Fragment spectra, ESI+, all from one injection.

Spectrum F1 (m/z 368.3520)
69.0703: 5 [C5H9+],
71.0858: 12 [C5H11+],
83.0857: 5 [C6H11+],
88.1121: 100 [C5H14N+],
95.0856: 4 [C7H11+],
97.1012: 3 [C7H13+],
121.1014: 3 [C9H13+],
141.0206: 3,
350.3415: 17 [C23H44NO+ (loss of H2O)],
368.3519: 22 [C23H46NO2+ (precursor)]
Result: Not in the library, but it fragments like 3-hydroxyhexadecanoyl amylamine (CCCCCCCCCCCCCC(O)CC(=O)NCCCCC) offset by +26.0157 = +C2H2. Ion C23H46NO2+, neutral C23H45NO2. Treat the relationship as a lead only. Observed at 430 s.

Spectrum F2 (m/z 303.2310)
67.0548: 6 [C5H7+],
81.0702: 11 [C6H9+],
95.0856: 9 [C7H11+],
105.0695: 7 [C8H9+ (loss of C12H22O2)],
107.0859: 10 [C8H11+ (loss of C12H20O2)],
119.0858: 10 [C9H11+ (loss of C11H20O2)],
121.1011: 7 [C9H13+ (loss of C11H18O2)],
133.1012: 10 [C10H13+ (loss of C10H18O2)],
175.1479: 9 [C13H19+ (loss of C7H12O2)],
303.2314: 100 [C20H31O2+ (precursor)]
Result: Composition C20H31O2+; not identified further. Observed at 446 s.

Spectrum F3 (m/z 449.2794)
141.8957: 5,
188.1072: 11 [C12H14NO+],
216.1381: 21 [C14H18NO+],
334.2853: 5,
399.2113: 6,
401.2227: 12 [C26H29N2O2+ (loss of C2H8O)],
402.2273: 7,
431.2692: 100 [C28H35N2O2+ (loss of H2O)],
432.2733: 9,
449.2783: 39 [C28H37N2O3+ (precursor)]
Result: Composition C28H37N2O3+; not identified further. Observed at 451 s.

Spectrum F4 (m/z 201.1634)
115.0158: 5,
117.9072: 5,
130.9841: 5,
145.1010: 24 [C11H13+ (loss of C4H8)],
158.0369: 5,
159.1173: 45 [C12H15+ (loss of C3H6)],
201.1637: 100 [C15H21+ (precursor)]
Result: Composition C15H21+; not identified further. Observed at 455 s.

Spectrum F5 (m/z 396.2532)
54.9731: 3,
57.0706: 4 [C4H9+],
116.9504: 3,
149.0239: 4 [C8H5O3+],
167.1520: 4,
202.1235: 5 [C13H16NO+ (loss of C12H18O2)],
324.1597: 5 [C20H22NO3+ (loss of C5H12)],
340.1910: 31 [C21H26NO3+ (loss of C4H8)],
379.2241: 7,
396.2533: 100 [C25H34NO3+ (precursor)]
Result: Likely formula C25H33NO3 ([M+H]+, ion C25H34NO3+). Observed at 484 s.

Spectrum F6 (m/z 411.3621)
95.0856: 63 [C7H11+],
109.1013: 53 [C8H13+],
121.1013: 38 [C9H13+],
123.1169: 28 [C9H15+],
135.1169: 30 [C10H15+],
149.1327: 33 [C11H17+],
163.1484: 30 [C12H19+],
177.1637: 32 [C13H21+],
203.1794: 40 [C15H23+],
411.3611: 100 [C29H47O+ (precursor)]
Result: Level 3: related to the [M+H-H2O]+ ion of Beta-Boswellic acid, CC1CCC2(C)CCC3(C)C(=CCC4C5(C)CCC(O)C(C)(C(=O)O)C5CCC43C)C2C1C, with -CO (-27.9949 Da). That gives C29H47O+. The link is tentative. Observed at 488 s.

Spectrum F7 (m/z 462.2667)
126.0219: 100 [C2H8NO3S+],
159.1168: 26 [C12H15+],
185.1323: 12 [C14H17+],
208.0640: 12 [C7H14NO4S+],
209.1326: 38 [C16H17+],
213.1643: 13 [C16H21+],
227.1423: 28 [C16H19O+],
319.2420: 53 [C24H31+ (loss of C2H9NO4S)],
337.2517: 74 [C24H33O+ (loss of C2H7NO3S)],
462.2675: 40 [C26H40NO4S+ (precursor)]
Result: Ion formula probably C26H40NO4S+. Observed at 711 s.

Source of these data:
Organism: Mus musculus
Mass spectrometer: Q Exactive
Sample: strain: C57BL/6N; social defeat: SHC; method: C18 reverse phase, positive mode, Q Exactive; latitude and longitude as deposited: 40.10 N, 107.25 W; treatment: heat-killed Mycobacterium vaccae immunization (vs vehicle); material: feces; time: day 48; setting: chronic disruption of rhythms
Study: ONR Primary - Stool
